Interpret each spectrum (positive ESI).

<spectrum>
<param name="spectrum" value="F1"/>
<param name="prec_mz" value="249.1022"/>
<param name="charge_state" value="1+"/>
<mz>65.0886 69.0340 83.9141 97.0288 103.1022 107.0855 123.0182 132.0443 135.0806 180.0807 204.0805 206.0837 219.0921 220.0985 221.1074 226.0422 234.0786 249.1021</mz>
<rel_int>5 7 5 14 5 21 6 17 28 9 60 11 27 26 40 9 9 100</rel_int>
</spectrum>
Composition C16H13N2O+; not identified further. Class: Benzazepines. (p = 1.00). Observed at 4.3 min.
Fragment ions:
69.0340 C4H5O+
132.0443 C8H6NO+
180.0807 C13H10N+ loss of C3H3NO
204.0805 C15H10N+ loss of CH3NO
219.0921 C15H11N2+ loss of CH2O
221.1074 C15H13N2+ loss of CO
234.0786 C15H10N2O+•
249.1021 C16H13N2O+ (precursor)

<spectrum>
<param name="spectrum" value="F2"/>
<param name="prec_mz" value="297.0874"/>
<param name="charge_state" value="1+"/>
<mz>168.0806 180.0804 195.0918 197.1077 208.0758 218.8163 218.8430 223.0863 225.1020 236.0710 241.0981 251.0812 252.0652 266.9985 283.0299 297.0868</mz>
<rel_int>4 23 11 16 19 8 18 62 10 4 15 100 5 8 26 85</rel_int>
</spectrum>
Composition C16H13N2O4+; not identified further. (p = 0.97). Observed at 4.2 min.
Fragment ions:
168.0806 C12H10N+
180.0804 C13H10N+
195.0918 C13H11N2+
197.1077 C13H13N2+ loss of C3O4
208.0758 C14H10NO+ loss of C2H3NO3
223.0863 C14H11N2O+ loss of C2H2O3
225.1020 C14H13N2O+ loss of C2O3
236.0710 C15H10NO2+ loss of CH3NO2
241.0981 C14H13N2O2+ loss of C2O2
251.0812 C15H11N2O2+ loss of CH2O2
252.0652 C15H10NO3+ loss of CH3NO
297.0868 C16H13N2O4+ (precursor)

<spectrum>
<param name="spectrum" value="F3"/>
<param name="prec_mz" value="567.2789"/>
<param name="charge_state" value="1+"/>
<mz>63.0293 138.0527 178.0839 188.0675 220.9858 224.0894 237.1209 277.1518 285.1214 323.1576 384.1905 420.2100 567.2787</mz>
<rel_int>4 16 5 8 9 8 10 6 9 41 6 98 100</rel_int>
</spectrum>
C28H40N4NaO7+; most likely C28H40N4O7 as [M+Na]+. No structure assigned. Class: Carboxylic acids and derivatives. (p = 0.97). Observed at 4.3 min.
Fragment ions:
138.0527 C5H9NNaO2+
178.0839 C8H13NNaO2+
224.0894 C9H15NNaO4+
237.1209 C10H18N2NaO3+
285.1214 C14H18N2NaO3+
384.1905 C19H27N3NaO4+
420.2100 C19H31N3NaO6+
567.2787 C28H40N4NaO7+ (precursor)

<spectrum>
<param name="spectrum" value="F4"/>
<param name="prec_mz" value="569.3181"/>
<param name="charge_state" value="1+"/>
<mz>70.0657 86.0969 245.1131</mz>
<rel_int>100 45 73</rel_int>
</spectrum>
Composition C27H45N4O9+; not identified further. (p = 0.94). Observed at 4.3 min.
Fragment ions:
70.0657 C4H8N+
86.0969 C5H12N+
245.1131 C10H17N2O5+

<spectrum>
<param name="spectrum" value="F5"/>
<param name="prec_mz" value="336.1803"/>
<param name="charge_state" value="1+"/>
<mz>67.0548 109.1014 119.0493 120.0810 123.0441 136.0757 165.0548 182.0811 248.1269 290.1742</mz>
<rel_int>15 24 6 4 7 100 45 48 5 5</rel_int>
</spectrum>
C18H26NO5+; most likely C18H25NO5 as [M+H]+. No structure assigned. Class: Carboxylic acids and derivatives. (p = 0.99). Observed at 4.1 min.
Fragment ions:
67.0548 C5H7+
109.1014 C8H13+
119.0493 C8H7O+
120.0810 C8H10N+
123.0441 C7H7O2+
136.0757 C8H10NO+
165.0548 C9H9O3+
182.0811 C9H12NO3+
Ranked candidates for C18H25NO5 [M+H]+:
3-(4-hydroxyphenyl)-2-(3-oxononanoylamino)propanoic acid, CCCCCCC(=O)CC(=O)NC(Cc1ccc(O)cc1)C(=O)O: 19%
CC(=O)CCCCCCC(=O)NC(Cc1ccc(O)cc1)C(=O)O (in silico): 9%
other: 72%

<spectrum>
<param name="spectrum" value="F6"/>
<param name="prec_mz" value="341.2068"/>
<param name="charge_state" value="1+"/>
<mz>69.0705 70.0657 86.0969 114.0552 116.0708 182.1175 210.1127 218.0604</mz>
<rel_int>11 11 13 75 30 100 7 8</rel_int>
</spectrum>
C17H29N2O5+; most likely C17H28N2O5 as [M+H]+. No structure assigned. Class: Carboxylic acids and derivatives. (p = 0.91). Observed at 4.4 min.
Fragment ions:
69.0705 C5H9+
70.0657 C4H8N+
86.0969 C5H12N+
114.0552 C5H8NO2+
116.0708 C5H10NO2+
182.1175 C10H16NO2+
210.1127 C11H16NO3+

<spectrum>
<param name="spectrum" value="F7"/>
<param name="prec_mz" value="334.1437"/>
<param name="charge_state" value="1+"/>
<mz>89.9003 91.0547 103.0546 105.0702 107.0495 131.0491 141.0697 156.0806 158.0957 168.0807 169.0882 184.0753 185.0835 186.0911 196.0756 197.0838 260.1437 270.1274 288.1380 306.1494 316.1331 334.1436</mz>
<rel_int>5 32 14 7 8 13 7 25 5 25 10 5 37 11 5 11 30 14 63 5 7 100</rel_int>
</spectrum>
Composition C21H20NO3+; not identified further. (p = 1.00). Observed at 4.3 min.
Fragment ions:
91.0547 C7H7+
103.0546 C8H7+
105.0702 C8H9+
107.0495 C7H7O+
131.0491 C9H7O+
141.0697 C11H9+
156.0806 C11H10N+
158.0957 C11H12N+
168.0807 C12H10N+
169.0882 C12H11N+•
184.0753 C12H10NO+
185.0835 C12H11NO+•
186.0911 C12H12NO+
196.0756 C13H10NO+
197.0838 C13H11NO+•
260.1437 C19H18N+ loss of C2H2O3
270.1274 C20H16N+ loss of CH2O2 + H2O
288.1380 C20H18NO+ loss of CH2O2
306.1494 C20H20NO2+ loss of CO
316.1331 C21H18NO2+ loss of H2O
334.1436 C21H20NO3+ (precursor)

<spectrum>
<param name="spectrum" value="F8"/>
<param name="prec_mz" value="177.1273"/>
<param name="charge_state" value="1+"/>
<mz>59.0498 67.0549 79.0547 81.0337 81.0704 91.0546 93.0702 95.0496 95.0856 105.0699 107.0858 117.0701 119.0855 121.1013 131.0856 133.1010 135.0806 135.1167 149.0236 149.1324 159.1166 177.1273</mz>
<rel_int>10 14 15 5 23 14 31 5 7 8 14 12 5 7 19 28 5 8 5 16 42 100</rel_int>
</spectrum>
Composition C12H17O+; not identified further. (p = 1.00). Observed at 4.1 min.
Fragment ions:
59.0498 C3H7O+
67.0549 C5H7+
79.0547 C6H7+ loss of C6H10O
81.0337 C5H5O+ loss of C7H12
81.0704 C6H9+ loss of C6H8O
91.0546 C7H7+ loss of C5H10O
93.0702 C7H9+ loss of C5H8O
95.0496 C6H7O+ loss of C6H10
95.0856 C7H11+ loss of C5H6O
105.0699 C8H9+ loss of C4H8O
107.0858 C8H11+ loss of C4H6O
117.0701 C9H9+ loss of C3H8O
119.0855 C9H11+ loss of C3H6O
121.1013 C9H13+ loss of C3H4O
131.0856 C10H11+ loss of C2H6O
133.1010 C10H13+ loss of C2H4O
135.0806 C9H11O+ loss of C3H6
135.1167 C10H15+ loss of C2H2O
149.1324 C11H17+ loss of CO
159.1166 C12H15+ loss of H2O
177.1273 C12H17O+ (precursor)

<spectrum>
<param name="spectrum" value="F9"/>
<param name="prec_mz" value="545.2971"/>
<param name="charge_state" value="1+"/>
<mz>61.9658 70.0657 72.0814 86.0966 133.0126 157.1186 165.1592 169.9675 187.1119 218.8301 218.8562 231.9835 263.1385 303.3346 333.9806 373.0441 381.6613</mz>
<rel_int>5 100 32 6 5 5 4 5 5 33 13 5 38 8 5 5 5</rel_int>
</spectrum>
C28H41N4O7+; most likely C28H40N4O7 as [M+H]+. No structure assigned. Class: Carboxylic acids and derivatives. Another ion of the same compound would help confirm this. (p = 0.91). Observed at 4.2 min.
Fragment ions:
70.0657 C4H8N+
72.0814 C4H10N+
86.0966 C5H12N+
133.0126 C4H5O5+
187.1119 C13H15O+
263.1385 C14H19N2O3+

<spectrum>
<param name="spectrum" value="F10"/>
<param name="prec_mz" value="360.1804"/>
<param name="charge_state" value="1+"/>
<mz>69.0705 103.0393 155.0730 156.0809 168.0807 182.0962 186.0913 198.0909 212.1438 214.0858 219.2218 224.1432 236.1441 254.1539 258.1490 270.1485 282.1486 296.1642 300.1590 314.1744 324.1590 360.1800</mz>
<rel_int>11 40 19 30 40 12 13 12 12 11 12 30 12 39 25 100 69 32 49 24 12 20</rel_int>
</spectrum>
Composition C20H26NO5+; not identified further. (p = 1.00). Observed at 4.1 min.
Fragment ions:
69.0705 C5H9+
103.0393 C4H7O3+
155.0730 C11H9N+•
156.0809 C11H10N+
168.0807 C12H10N+
182.0962 C13H12N+
186.0913 C12H12NO+
198.0909 C13H12NO+
212.1438 C15H18N+
214.0858 C13H12NO2+
224.1432 C16H18N+
236.1441 C17H18N+
254.1539 C17H20NO+
258.1490 C16H20NO2+
270.1485 C17H20NO2+ loss of C3H6O3
282.1486 C18H20NO2+ loss of C2H6O3
296.1642 C19H22NO2+ loss of CH2O2 + H2O
300.1590 C18H22NO3+ loss of C2H4O2
324.1590 C20H22NO3+ loss of 2 H2O
360.1800 C20H26NO5+ (precursor)

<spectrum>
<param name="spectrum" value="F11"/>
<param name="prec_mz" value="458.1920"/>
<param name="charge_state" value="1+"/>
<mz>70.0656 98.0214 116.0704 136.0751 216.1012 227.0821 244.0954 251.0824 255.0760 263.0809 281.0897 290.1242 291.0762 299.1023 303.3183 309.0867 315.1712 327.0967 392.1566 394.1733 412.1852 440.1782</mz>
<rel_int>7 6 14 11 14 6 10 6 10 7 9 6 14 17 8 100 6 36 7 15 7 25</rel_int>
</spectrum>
C23H28N3O7+; most likely C23H27N3O7 as [M+H]+. No structure assigned. (p = 0.95). Observed at 4.1 min.
Fragment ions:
70.0656 C4H8N+
116.0704 C5H10NO2+
136.0751 C8H10NO+
227.0821 C13H11N2O2+
251.0824 C15H11N2O2+
255.0760 C14H11N2O3+
263.0809 C16H11N2O2+
290.1242 C12H20NO7+
299.1023 C16H15N2O4+
309.0867 C17H13N2O4+
315.1712 C18H23N2O3+
394.1733 C19H26N2O7+•

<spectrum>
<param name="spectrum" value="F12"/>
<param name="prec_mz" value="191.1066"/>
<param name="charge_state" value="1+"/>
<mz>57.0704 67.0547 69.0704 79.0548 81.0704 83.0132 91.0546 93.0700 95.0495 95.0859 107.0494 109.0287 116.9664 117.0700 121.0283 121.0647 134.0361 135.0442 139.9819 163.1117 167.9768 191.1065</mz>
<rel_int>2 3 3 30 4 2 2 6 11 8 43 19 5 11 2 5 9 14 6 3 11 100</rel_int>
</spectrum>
Composition C12H15O2+; not identified further. (p = 0.99). Observed at 4.1 min.
Fragment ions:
57.0704 C4H9+
67.0547 C5H7+
69.0704 C5H9+
79.0548 C6H7+
81.0704 C6H9+
83.0132 C4H3O2+
91.0546 C7H7+
93.0700 C7H9+ loss of C5H6O2
95.0495 C6H7O+ loss of C6H8O
95.0859 C7H11+ loss of C5H4O2
107.0494 C7H7O+ loss of C5H8O
109.0287 C6H5O2+ loss of C6H10
117.0700 C9H9+ loss of C3H6O2
121.0283 C7H5O2+ loss of C5H10
121.0647 C8H9O+ loss of C4H6O
134.0361 C8H6O2+•
135.0442 C8H7O2+ loss of C4H8
163.1117 C11H15O+ loss of CO
191.1065 C12H15O2+ (precursor)

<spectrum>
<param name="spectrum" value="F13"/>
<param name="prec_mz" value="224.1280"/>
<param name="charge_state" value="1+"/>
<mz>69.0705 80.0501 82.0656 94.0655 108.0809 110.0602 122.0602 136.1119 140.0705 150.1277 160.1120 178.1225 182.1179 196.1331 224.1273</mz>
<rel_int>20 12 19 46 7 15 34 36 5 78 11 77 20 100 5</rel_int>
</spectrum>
Composition C12H18NO3+; not identified further. Class: Carboxylic acids and derivatives. (p = 1.00). Observed at 4.1 min.
Fragment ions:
69.0705 C5H9+
80.0501 C5H6N+
82.0656 C5H8N+
94.0655 C6H8N+
108.0809 C7H10N+
110.0602 C6H8NO+
122.0602 C7H8NO+
136.1119 C9H14N+ loss of C3H4O3
140.0705 C7H10NO2+ loss of C5H8O
150.1277 C10H16N+ loss of C2H2O3
160.1120 C11H14N+ loss of CH2O2 + H2O
178.1225 C11H16NO+ loss of CH2O2
182.1179 C10H16NO2+ loss of C2H2O
196.1331 C11H18NO2+ loss of CO
224.1273 C12H18NO3+ (precursor)

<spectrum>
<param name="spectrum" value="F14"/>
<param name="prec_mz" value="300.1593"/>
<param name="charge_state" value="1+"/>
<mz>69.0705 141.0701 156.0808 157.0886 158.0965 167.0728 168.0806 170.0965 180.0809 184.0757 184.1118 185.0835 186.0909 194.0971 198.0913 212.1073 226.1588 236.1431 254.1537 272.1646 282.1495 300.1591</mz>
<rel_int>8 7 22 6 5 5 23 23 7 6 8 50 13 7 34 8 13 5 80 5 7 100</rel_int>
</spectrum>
Composition C18H22NO3+; not identified further. Class: Carboxylic acids and derivatives. (p = 1.00). Observed at 4.2 min.
Fragment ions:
69.0705 C5H9+
141.0701 C11H9+
156.0808 C11H10N+
158.0965 C11H12N+
168.0806 C12H10N+
170.0965 C12H12N+
180.0809 C13H10N+
184.0757 C12H10NO+
184.1118 C13H14N+
185.0835 C12H11NO+•
186.0909 C12H12NO+
194.0971 C14H12N+
198.0913 C13H12NO+
212.1073 C14H14NO+ loss of C4H8O2
226.1588 C16H20N+ loss of C2H2O3
236.1431 C17H18N+ loss of CH2O2 + H2O
254.1537 C17H20NO+ loss of CH2O2
272.1646 C17H22NO2+ loss of CO
282.1495 C18H20NO2+ loss of H2O
300.1591 C18H22NO3+ (precursor)

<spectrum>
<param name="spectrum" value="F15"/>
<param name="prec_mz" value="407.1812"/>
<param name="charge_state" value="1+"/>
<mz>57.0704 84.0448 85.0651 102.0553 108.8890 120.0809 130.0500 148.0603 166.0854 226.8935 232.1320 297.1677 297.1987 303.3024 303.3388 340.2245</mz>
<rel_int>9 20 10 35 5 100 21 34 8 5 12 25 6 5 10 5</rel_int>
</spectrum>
C20H27N2O7+; most likely C20H26N2O7 as [M+H]+. No structure assigned. Class: Carboxylic acids and derivatives. (p = 0.97). Observed at 4.1 min.
Fragment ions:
57.0704 C4H9+
84.0448 C4H6NO+
85.0651 C5H9O+
102.0553 C4H8NO2+
120.0809 C8H10N+
130.0500 C5H8NO3+
148.0603 C5H10NO4+
Ranked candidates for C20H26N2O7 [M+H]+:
CC(C)CC(=O)C(=O)NC(Cc1ccccc1)C(=O)NC(CCC(=O)O)C(=O)O (in silico): 9%
CC(C)CC(=O)C(=O)NC(CCC(=O)O)C(=O)NC(Cc1ccccc1)C(=O)O (in silico): 5%
other: 86%

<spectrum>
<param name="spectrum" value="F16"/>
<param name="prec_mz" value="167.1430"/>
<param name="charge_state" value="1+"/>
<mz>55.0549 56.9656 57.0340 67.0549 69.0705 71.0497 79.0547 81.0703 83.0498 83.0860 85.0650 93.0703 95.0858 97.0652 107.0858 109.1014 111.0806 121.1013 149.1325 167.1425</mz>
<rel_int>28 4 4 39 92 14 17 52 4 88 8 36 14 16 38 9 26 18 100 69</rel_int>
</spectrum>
Composition C11H19O+; not identified further. (p = 1.00). Observed at 4.1 min.
Fragment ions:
55.0549 C4H7+
57.0340 C3H5O+
67.0549 C5H7+
69.0705 C5H9+ loss of C6H10O
71.0497 C4H7O+ loss of C7H12
79.0547 C6H7+ loss of C5H12O
81.0703 C6H9+ loss of C5H10O
83.0498 C5H7O+ loss of C6H12
83.0860 C6H11+ loss of C5H8O
85.0650 C5H9O+ loss of C6H10
93.0703 C7H9+ loss of C4H10O
95.0858 C7H11+ loss of C4H8O
97.0652 C6H9O+ loss of C5H10
107.0858 C8H11+ loss of C3H8O
109.1014 C8H13+ loss of C3H6O
111.0806 C7H11O+ loss of C4H8
121.1013 C9H13+ loss of C2H6O
149.1325 C11H17+ loss of H2O
167.1425 C11H19O+ (precursor)

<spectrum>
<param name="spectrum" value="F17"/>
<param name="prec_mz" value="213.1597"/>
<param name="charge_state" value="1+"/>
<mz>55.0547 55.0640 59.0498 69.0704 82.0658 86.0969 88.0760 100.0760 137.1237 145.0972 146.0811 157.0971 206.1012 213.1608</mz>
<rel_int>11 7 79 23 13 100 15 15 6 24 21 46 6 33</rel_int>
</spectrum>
Composition C11H21N2O2+; not identified further. (p = 0.97). Observed at 4.2 min.
Fragment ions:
55.0547 C4H7+
59.0498 C3H7O+
69.0704 C5H9+
82.0658 C5H8N+
86.0969 C5H12N+
88.0760 C4H10NO+
100.0760 C5H10NO+
145.0972 C6H13N2O2+ loss of C5H8
157.0971 C7H13N2O2+ loss of C4H8
213.1608 C11H21N2O2+ (precursor)

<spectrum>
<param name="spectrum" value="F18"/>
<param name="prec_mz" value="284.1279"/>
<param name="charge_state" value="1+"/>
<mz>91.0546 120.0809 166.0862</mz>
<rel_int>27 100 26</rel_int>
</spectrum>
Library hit: O=C(Cc1ccccc1)NC(Cc1ccccc1)C(=O)O; C17H17NO3; [M+H]+. Observed at 4.0 min.
Fragment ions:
91.0546 C7H7+ benzyl/tropylium
120.0809 C8H10N+ phenylalanine immonium
166.0862 C9H12NO2+ (*NC(Cc1ccccc1)C(=O)O)

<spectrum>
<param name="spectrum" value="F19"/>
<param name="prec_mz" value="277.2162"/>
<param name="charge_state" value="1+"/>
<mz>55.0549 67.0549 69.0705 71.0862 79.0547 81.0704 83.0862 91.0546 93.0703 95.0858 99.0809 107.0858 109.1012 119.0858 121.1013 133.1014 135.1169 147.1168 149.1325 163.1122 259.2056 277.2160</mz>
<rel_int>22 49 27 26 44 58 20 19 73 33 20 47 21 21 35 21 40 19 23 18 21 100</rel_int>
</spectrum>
Composition C18H29O2+; not identified further. (p = 1.00). Observed at 4.1 min.
Fragment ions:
55.0549 C4H7+
67.0549 C5H7+
69.0705 C5H9+
71.0862 C5H11+
79.0547 C6H7+
81.0704 C6H9+
83.0862 C6H11+
91.0546 C7H7+
93.0703 C7H9+
95.0858 C7H11+
99.0809 C6H11O+
107.0858 C8H11+
109.1012 C8H13+
119.0858 C9H11+
121.1013 C9H13+
133.1014 C10H13+
135.1169 C10H15+
147.1168 C11H15+
149.1325 C11H17+
163.1122 C11H15O+
259.2056 C18H27O+ loss of H2O
277.2160 C18H29O2+ (precursor)

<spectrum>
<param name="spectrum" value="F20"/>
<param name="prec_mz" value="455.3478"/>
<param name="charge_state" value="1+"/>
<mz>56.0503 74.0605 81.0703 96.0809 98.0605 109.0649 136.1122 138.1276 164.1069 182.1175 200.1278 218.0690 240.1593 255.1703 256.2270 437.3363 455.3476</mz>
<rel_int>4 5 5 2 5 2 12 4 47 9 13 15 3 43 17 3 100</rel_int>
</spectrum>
Composition C25H47N2O5+; not identified further. (p = 0.98). Observed at 4.2 min.
Fragment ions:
56.0503 C3H6N+
74.0605 C3H8NO+
81.0703 C6H9+
96.0809 C6H10N+
98.0605 C5H8NO+
109.0649 C7H9O+
136.1122 C9H14N+
138.1276 C9H16N+
164.1069 C10H14NO+
182.1175 C10H16NO2+
200.1278 C10H18NO3+
240.1593 C13H22NO3+
255.1703 C13H23N2O3+
256.2270 C15H30NO2+
455.3476 C25H47N2O5+ (precursor)

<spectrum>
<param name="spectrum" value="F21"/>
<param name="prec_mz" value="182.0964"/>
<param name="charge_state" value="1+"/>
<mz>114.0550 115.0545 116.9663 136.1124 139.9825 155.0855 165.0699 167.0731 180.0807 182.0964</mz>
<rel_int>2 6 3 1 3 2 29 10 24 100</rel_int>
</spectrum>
Composition C13H12N+; not identified further. (p = 1.00). Observed at 4.3 min.
Fragment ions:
115.0545 C9H7+ loss of C4H5N
155.0855 C12H11+ loss of HCN
165.0699 C13H9+ loss of NH3
167.0731 C12H9N+•
182.0964 C13H12N+ (precursor)

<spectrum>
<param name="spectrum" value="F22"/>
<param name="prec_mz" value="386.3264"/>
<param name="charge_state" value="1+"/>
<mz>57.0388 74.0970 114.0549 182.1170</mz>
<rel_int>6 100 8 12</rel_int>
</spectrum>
Composition C22H44NO4+; not identified further. (p = 1.00). Observed at 4.2 min.
Fragment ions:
74.0970 C4H12N+
114.0549 C5H8NO2+
182.1170 C10H16NO2+

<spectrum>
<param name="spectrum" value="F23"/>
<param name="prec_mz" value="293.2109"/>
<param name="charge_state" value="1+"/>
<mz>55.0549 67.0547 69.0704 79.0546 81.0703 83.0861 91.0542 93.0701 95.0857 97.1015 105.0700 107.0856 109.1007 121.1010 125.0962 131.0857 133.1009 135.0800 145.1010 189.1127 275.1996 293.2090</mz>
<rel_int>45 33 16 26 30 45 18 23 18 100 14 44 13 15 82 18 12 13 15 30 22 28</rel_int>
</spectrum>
Composition C18H29O3+; not identified further. Class: Fatty Acyls. (p = 1.00). Observed at 4.1 min.
Fragment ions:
55.0549 C4H7+
67.0547 C5H7+
69.0704 C5H9+
79.0546 C6H7+
81.0703 C6H9+
83.0861 C6H11+
91.0542 C7H7+
93.0701 C7H9+
95.0857 C7H11+
97.1015 C7H13+
105.0700 C8H9+
107.0856 C8H11+
109.1007 C8H13+
121.1010 C9H13+
125.0962 C8H13O+
131.0857 C10H11+
133.1009 C10H13+
135.0800 C9H11O+
145.1010 C11H13+
293.2090 C18H29O3+ (precursor)

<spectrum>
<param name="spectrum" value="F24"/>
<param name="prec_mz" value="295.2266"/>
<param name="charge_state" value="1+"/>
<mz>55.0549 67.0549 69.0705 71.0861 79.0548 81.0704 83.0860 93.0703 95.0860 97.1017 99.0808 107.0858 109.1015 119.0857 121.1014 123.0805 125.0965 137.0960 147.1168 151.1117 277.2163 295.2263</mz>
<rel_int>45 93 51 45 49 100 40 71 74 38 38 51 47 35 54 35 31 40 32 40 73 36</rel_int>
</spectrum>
Composition C18H31O3+; not identified further. (p = 1.00). Observed at 4.2 min.
Fragment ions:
55.0549 C4H7+
67.0549 C5H7+
69.0705 C5H9+
71.0861 C5H11+
79.0548 C6H7+
81.0704 C6H9+
83.0860 C6H11+
93.0703 C7H9+
95.0860 C7H11+
97.1017 C7H13+
99.0808 C6H11O+
107.0858 C8H11+
109.1015 C8H13+
119.0857 C9H11+
121.1014 C9H13+
123.0805 C8H11O+
125.0965 C8H13O+
137.0960 C9H13O+
147.1168 C11H15+
151.1117 C10H15O+
277.2163 C18H29O2+ loss of H2O
295.2263 C18H31O3+ (precursor)

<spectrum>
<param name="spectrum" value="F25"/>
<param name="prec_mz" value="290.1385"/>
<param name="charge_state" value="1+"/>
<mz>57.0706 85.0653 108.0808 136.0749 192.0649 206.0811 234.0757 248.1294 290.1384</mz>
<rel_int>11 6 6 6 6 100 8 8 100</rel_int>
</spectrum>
C16H20NO4+; most likely C16H19NO4 as [M+H]+. No structure assigned. (p = 0.90). Observed at 4.4 min.
Fragment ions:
57.0706 C4H9+
85.0653 C5H9O+
108.0808 C7H10N+
192.0649 C10H10NO3+ loss of C6H10O
206.0811 C11H12NO3+ loss of C5H8O
234.0757 C12H12NO4+ loss of C4H8
248.1294 C14H18NO3+ loss of C2H2O
290.1384 C16H20NO4+ (precursor)

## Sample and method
Listed for the study as a whole: Botrytis cinerea, Bacillus subtilis
Mass spectrometer: Q Exactive HF
Sample: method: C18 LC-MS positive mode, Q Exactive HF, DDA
Dataset: Botrytis-Bacillus - Interaction
